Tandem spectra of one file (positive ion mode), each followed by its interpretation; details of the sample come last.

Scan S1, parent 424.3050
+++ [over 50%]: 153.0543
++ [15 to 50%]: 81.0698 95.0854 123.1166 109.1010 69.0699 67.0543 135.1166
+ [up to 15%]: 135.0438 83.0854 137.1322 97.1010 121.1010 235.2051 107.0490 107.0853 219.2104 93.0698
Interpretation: C24H42NO5+; most likely C24H38O5 as [M+NH4]+. No structure assigned. Confidence 0.96. Retention time: 7.1 min.
Peak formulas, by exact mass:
  m/z 235.2051 C16H27O+
  m/z 219.2104 C16H27+
  m/z 153.0543 C8H9O3+
  m/z 137.1322 C10H17+
  m/z 135.1166 C10H15+
  m/z 135.0438 C8H7O2+
  m/z 123.1166 C9H15+
  m/z 109.1010 C8H13+
  m/z 107.0853 C8H11+
  m/z 107.0490 C7H7O+
  m/z 97.1010 C7H13+
  m/z 95.0854 C7H11+
  m/z 93.0698 C7H9+
  m/z 83.0854 C6H11+
  m/z 81.0698 C6H9+
  m/z 69.0699 C5H9+
  m/z 67.0543 C5H7+

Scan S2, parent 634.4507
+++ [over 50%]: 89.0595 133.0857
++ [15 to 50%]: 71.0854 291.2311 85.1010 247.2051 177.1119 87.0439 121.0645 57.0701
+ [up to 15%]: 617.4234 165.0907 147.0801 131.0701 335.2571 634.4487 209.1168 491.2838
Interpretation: C33H60O10, seen as [M+NH4]+. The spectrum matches Nonoxynol-9, C(COCCOCCOCCOCCOCCOCCOCCO)OCCOc1ccc(CCCCCCCCC)cc1 (MSI level 2). Compound class: Benzenoids / Phenol ethers. Retention time: 7.1 min.
Peak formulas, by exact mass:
  m/z 634.4487 precursor
  m/z 617.4234 C33H61O10+ (NH3 lost)
  m/z 491.2838 C24H43O10+ (*c1ccc(OCCOCCOCCOCCOCCOCCOCCOCCOCCO)cc1)
  m/z 335.2571 C21H35O3+ (*CCOCCOCCOc1ccc(CCCCCCCCC)cc1)
  m/z 291.2311 C19H31O2+ (*CCOCCOc1ccc(CCCCCCCCC)cc1)
  m/z 247.2051 C17H27O+ (*CCOc1ccc(CCCCCCCCC)cc1)
  m/z 209.1168 C12H17O3+
  m/z 177.1119 C8H17O4+ (*CCOCCOCCOCCO)
  m/z 165.0907 C10H13O2+
  m/z 147.0801 C10H11O+
  m/z 133.0857 C6H13O3+ (*CCOCCOCCO)
  m/z 131.0701 C6H11O3+
  m/z 121.0645 C8H9O+
  m/z 89.0595 C4H9O2+ (*CCOCCO)
  m/z 87.0439 C4H7O2+
  m/z 85.1010 C6H13+ (*CCCCCC)
  m/z 71.0854 C5H11+ (*CCCCC)
  m/z 57.0701 C4H9+ (*CCCC)

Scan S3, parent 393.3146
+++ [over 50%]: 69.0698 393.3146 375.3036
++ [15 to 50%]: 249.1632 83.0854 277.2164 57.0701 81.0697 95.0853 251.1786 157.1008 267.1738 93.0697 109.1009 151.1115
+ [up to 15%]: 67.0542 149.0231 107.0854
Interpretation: Composition C28H41O+; not identified further. Confidence 0.97. Retention time: 7.1 min.
Peak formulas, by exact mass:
  m/z 393.3146 precursor
  m/z 375.3036 C28H39+ (H2O lost)
  m/z 267.1738 C19H23O+
  m/z 251.1786 C19H23+
  m/z 249.1632 C19H21+
  m/z 157.1008 C12H13+
  m/z 151.1115 C10H15O+
  m/z 109.1009 C8H13+
  m/z 107.0854 C8H11+
  m/z 95.0853 C7H11+
  m/z 93.0697 C7H9+
  m/z 83.0854 C6H11+
  m/z 81.0697 C6H9+
  m/z 69.0698 C5H9+
  m/z 67.0542 C5H7+
  m/z 57.0701 C4H9+

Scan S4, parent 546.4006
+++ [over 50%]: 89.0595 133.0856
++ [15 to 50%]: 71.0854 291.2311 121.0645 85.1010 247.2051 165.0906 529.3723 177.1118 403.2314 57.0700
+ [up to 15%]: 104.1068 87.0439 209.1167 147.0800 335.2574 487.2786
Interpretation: Composition C29H56NO8+; not identified further. Class: Benzene and substituted derivatives. Confidence 1.00. Retention time: 7.1 min.
Peak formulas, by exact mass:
  m/z 529.3723 C29H53O8+ (NH3 lost)
  m/z 403.2314 C20H35O8+
  m/z 291.2311 C19H31O2+
  m/z 247.2051 C17H27O+
  m/z 209.1167 C12H17O3+
  m/z 165.0906 C10H13O2+
  m/z 147.0800 C10H11O+
  m/z 121.0645 C8H9O+
  m/z 87.0439 C4H7O2+
  m/z 85.1010 C6H13+
  m/z 71.0854 C5H11+
  m/z 57.0700 C4H9+

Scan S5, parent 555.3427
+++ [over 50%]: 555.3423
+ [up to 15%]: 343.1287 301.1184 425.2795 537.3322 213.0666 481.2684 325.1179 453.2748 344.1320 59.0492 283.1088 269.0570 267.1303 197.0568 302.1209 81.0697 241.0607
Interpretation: C27H52N2NaO6S+; most likely C27H52N2O6S as [M+Na]+. No structure assigned. Class: Fatty Acyls. Confidence 0.98. Retention time: 7.1 min.
Peak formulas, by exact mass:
  m/z 555.3423 precursor
  m/z 537.3322 C27H50N2NaO5S+ (H2O lost)
  m/z 481.2684 C23H42N2NaO5S+ (C4H10O lost)
  m/z 453.2748 C22H42N2NaO4S+
  m/z 425.2795 C21H42N2NaO3S+
  m/z 343.1287 C13H24N2NaO5S+
  m/z 325.1179 C13H22N2NaO4S+
  m/z 267.1303 C11H20N2NaO4+
  m/z 81.0697 C6H9+
  m/z 59.0492 C3H7O+
Possible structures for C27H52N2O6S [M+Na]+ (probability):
  CCCCCCCCCCCCCC(O)CC(=O)SCCNC(=O)CCNC(=O)C(O)C(C)(C)CO (in silico): 9%
  CC(C)CCCCCCCCCCC(O)CC(=O)SCCNC(=O)CCNC(=O)C(O)C(C)(C)CO (in silico): 3%
  other: 88%

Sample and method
Organism: Alternaria
MS platform: Q Exactive
Method: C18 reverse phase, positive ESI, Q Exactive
Time: 3 weeks
Extract: ethyl acetate
Material: fungal culture extract
Study: Chemical and Genetic Fungal Diversity
Accession: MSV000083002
